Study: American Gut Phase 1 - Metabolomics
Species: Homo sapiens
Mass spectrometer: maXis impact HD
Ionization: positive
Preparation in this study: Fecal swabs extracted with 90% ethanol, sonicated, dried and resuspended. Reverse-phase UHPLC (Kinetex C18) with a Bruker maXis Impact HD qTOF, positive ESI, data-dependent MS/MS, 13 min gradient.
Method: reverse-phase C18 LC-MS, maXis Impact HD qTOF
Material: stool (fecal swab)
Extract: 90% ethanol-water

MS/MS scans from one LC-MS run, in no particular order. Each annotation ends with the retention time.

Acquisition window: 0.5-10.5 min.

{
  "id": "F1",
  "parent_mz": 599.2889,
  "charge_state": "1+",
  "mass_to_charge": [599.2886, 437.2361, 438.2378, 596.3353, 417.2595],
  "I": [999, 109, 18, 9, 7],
  "ion": ["C24H48NaO15+ (precursor)", "C18H38NaO10+ loss of C6H10O5", "", "", ""]
}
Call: Likely formula C24H48O15 ([M+Na]+, ion C24H48NaO15+). Class: Organooxygen compounds. This ion alone may not settle the call. Observed at 2.47 min.

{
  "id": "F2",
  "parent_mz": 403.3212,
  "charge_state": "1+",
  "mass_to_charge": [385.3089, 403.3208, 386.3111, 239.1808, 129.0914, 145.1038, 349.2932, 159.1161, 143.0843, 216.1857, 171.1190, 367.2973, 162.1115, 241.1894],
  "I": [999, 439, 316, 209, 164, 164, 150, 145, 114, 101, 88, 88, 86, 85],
  "ion": ["C26H41O2+ loss of H2O", "C26H43O3+ (precursor)", "", "", "C7H13O2+", "", "", "C12H15+", "", "", "", "", "", ""]
}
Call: Ion formula C26H43O3+; adduct and structure open. Observed at 4.59 min.

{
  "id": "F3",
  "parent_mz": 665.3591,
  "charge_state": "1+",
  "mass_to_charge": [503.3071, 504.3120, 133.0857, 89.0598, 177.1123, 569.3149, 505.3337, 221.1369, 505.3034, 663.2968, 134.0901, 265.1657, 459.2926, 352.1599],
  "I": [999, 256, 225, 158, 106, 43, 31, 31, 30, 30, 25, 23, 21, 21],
  "ion": ["C22H47O12+ loss of C6H10O5", "", "", "C4H9O2+", "C8H17O4+", "C26H49O13+ loss of C2H8O4", "", "", "", "", "", "", "", ""]
}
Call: Likely formula C28H56O17 ([M+H]+, ion C28H57O17+). Class: Organooxygen compounds. Observed at 2.69 min.
Structure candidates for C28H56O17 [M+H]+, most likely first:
  OCCOCCOCCOCCOCCOCCOCCOCCOCCOCCOCCOC1OC(CO)C(O)C(O)C1O (in silico) (0.22)
  other (0.78)

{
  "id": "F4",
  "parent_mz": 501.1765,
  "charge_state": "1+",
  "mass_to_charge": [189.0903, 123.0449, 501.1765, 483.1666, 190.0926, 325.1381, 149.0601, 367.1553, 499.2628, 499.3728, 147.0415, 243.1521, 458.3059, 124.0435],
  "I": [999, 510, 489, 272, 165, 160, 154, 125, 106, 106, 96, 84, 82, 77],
  "ion": ["", "", "C20H22FN10O5+ (precursor)", "C20H20FN10O4+ loss of H2O", "", "", "", "", "", "", "", "", "", ""]
}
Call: C20H22FN10O5+ fits the precursor and fragments; [M+H]+ of C20H21FN10O5. Structure not assigned. Observed at 4.57 min.

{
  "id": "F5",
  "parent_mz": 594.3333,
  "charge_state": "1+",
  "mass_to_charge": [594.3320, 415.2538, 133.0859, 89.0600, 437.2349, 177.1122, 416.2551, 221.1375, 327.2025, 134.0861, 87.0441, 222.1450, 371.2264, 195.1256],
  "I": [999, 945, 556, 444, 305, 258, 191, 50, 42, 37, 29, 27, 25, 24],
  "ion": ["C24H52NO15+ (precursor)", "C18H39O10+ loss of C6H13NO5", "", "C4H9O2+", "", "C8H17O4+", "", "C10H21O5+", "C14H31O8+", "", "", "", "", ""]
}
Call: Likely formula C24H48O15 ([M+NH4]+, ion C24H52NO15+). Class: Organooxygen compounds. Observed at 2.47 min.
Structure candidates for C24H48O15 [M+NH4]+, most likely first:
  OCCOCCOCCOCCOCCOCCOCCOCCOCCOC1OC(CO)C(O)C(O)C1O (in silico) (0.21)
  other (0.79)

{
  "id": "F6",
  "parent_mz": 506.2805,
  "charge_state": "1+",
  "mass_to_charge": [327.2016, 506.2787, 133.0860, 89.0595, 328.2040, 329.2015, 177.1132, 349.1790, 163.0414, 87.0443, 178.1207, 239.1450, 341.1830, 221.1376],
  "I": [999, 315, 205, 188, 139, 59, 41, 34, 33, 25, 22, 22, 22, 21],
  "ion": ["C14H31O8+ loss of C6H13NO5", "C20H44NO13+ (precursor)", "", "C4H9O2+", "", "", "C8H17O4+", "", "", "", "", "", "", ""]
}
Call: Likely formula C20H40O13 ([M+NH4]+, ion C20H44NO13+). Class: Organooxygen compounds. Observed at 2.27 min.
Structure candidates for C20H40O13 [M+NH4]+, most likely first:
  OCCOCCOCCOCCOCCOCCOCCOC1OC(CO)C(O)C(O)C1O (in silico) (0.20)
  other (0.80)

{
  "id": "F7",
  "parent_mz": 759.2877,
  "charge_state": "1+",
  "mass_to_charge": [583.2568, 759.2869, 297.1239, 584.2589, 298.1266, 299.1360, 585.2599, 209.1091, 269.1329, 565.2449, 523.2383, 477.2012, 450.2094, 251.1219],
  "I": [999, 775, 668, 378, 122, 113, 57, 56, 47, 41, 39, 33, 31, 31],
  "ion": ["", "C39H43N4O12+ (precursor)", "C17H17N2O3+", "", "", "C12H19N4O5+", "", "", "C21H17+", "", "", "", "", ""]
}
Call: Likely formula C39H42N4O12 ([M+H]+, ion C39H43N4O12+). Class: Tetrapyrroles and derivatives. Observed at 4.36 min.

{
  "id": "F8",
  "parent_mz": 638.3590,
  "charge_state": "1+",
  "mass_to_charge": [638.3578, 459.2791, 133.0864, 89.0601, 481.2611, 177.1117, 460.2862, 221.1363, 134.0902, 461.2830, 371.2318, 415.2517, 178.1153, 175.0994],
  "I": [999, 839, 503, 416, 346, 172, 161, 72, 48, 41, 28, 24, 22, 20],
  "ion": ["C26H56NO16+ (precursor)", "C20H43O11+ loss of C6H13NO5", "", "C4H9O2+", "", "C8H17O4+", "", "", "", "", "", "", "", ""]
}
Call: Likely formula C26H52O16 ([M+NH4]+, ion C26H56NO16+). Class: Organooxygen compounds. Observed at 2.59 min.
Structure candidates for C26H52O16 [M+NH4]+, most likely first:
  OCCOCCOCCOCCOCCOCCOCCOCCOCCOCCOC1OC(CO)C(O)C(O)C1O (in silico) (0.21)
  other (0.79)

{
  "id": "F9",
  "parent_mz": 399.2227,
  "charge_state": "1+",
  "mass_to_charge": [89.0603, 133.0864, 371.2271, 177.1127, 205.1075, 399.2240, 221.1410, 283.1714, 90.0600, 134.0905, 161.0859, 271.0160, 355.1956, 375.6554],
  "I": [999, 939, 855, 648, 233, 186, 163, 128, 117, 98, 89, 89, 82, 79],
  "ion": ["C4H9O2+", "", "C16H35O9+ loss of CO", "C8H17O4+", "C9H17O5+ loss of C8H18O5", "C17H35O10+ (precursor)", "", "", "", "", "", "", "C15H31O9+ loss of C2H4O", ""]
}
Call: Likely formula C17H34O10 ([M+H]+, ion C17H35O10+). Observed at 2.79 min.
Structure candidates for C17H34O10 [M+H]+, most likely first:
  O=C(O)CCOCCOCCOCCOCCOCCOCCOCCO (0.38)
  COC(=O)COCCOCCOCCOCCOCCOCCOCCO (0.03)
  other (0.59)

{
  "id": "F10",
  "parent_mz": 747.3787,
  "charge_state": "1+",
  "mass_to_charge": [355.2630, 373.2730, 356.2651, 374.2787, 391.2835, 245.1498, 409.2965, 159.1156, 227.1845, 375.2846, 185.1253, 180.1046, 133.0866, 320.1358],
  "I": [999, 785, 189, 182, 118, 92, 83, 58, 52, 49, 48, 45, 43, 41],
  "ion": ["C24H35O2+", "C24H37O3+", "", "", "C24H39O4+", "", "C24H41O5+", "", "", "", "", "", "", ""]
}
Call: Likely formula C36H58O16 ([M+H]+, ion C36H59O16+). Class: Steroids and steroid derivatives. Observed at 4.00 min.
Structure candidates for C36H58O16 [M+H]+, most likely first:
  CC(CCC(=O)O)C1CCC2C3C(O)CC4CC(OC5OC(C(=O)O)C(OC6OC(CO)C(O)C(O)C6O)C(O)C5O)CCC4(C)C3CC(O)C12C (in silico) (0.09)
  CC(CCC(=O)O)C1CCC2C3C(O)CC4CC(OC5OC(C(=O)O)C(O)C(OC6OC(CO)C(O)C(O)C6O)C5O)CCC4(C)C3CC(O)C12C (in silico) (0.07)
  other (0.84)

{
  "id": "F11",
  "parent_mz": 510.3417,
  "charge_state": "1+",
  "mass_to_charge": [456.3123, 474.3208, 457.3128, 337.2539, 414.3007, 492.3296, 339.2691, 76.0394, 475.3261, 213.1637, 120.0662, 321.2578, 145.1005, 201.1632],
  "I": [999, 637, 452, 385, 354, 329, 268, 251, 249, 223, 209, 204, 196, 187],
  "ion": ["C28H42NO4+ loss of 3 H2O", "C28H44NO5+ loss of 2 H2O", "", "", "C26H40NO3+ loss of C2H8O4", "", "", "C2H6NO2+", "", "C16H21+", "C4H10NO3+", "", "C11H13+", "C15H21+"]
}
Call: Ion formula C28H48NO7+; adduct and structure open. Class: Steroids and steroid derivatives. Observed at 4.23 min.

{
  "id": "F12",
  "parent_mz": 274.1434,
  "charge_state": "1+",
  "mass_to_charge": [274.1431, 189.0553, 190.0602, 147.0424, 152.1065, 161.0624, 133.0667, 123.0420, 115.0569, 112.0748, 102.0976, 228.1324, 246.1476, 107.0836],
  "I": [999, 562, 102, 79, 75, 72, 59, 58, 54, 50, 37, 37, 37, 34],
  "ion": ["C16H20NO3+ (precursor)", "C11H9O3+ loss of C5H11N", "", "", "C9H14NO+ loss of C7H6O2", "", "", "", "", "C6H10NO+ loss of C10H10O2", "", "", "", ""]
}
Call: Ion formula C16H20NO3+; adduct and structure open. Observed at 3.87 min.
